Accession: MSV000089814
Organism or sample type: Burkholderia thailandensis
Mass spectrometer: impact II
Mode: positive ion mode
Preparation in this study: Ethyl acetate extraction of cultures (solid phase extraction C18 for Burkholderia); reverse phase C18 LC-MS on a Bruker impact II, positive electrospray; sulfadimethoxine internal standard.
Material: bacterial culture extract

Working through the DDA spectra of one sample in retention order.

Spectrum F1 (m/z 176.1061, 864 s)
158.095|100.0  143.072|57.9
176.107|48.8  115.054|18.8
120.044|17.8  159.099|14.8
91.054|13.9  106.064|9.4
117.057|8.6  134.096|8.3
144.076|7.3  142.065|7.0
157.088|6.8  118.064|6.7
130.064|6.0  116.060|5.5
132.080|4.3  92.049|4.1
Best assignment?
The ion is C11H14NO+.

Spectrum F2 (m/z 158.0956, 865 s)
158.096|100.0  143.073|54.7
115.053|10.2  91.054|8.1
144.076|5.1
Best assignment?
Ion C11H12N+, likely [M+H]+ of C11H11N; structure open.
Chance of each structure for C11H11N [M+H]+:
- 2,6-Dimethylquinoline, Cc1ccc2nc(C)ccc2c1, p=0.36
- other, p=0.64

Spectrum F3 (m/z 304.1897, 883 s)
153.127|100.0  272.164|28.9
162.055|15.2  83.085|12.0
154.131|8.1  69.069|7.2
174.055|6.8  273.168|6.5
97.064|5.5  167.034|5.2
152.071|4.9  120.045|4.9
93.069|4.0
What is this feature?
The ion is C18H26NO3+. Class: Benzene and substituted derivatives.

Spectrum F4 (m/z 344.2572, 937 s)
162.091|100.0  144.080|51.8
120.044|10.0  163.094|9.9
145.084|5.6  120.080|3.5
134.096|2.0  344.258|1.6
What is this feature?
Ion C22H34NO2+, likely [M+H]+ of C22H33NO2; structure open.

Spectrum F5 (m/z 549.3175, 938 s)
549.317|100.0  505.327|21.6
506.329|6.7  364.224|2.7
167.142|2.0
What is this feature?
Ion C32H46NaO6+, likely [M+Na]+ of C32H46O6; structure open.

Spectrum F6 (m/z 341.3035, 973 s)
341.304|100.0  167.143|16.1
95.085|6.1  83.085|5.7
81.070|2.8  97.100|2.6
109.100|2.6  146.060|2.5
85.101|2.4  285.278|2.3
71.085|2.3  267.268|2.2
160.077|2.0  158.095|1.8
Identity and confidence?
The ion is C21H41O3+. Class: Glycerolipids.

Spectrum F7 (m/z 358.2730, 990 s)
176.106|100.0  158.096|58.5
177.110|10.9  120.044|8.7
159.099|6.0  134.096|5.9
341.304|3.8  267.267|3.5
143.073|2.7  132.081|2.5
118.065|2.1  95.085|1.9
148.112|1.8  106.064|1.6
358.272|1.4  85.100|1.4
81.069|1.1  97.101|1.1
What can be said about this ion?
Tentative composition C23H36NO2+.

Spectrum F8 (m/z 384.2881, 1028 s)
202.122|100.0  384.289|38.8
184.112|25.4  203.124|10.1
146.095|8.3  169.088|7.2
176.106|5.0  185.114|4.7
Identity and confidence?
The ion is C25H38NO2+.

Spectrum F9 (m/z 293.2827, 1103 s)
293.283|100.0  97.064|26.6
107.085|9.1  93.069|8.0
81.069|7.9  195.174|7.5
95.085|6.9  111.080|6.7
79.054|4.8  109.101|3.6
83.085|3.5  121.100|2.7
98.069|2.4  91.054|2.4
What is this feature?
The ion is C20H37O+.
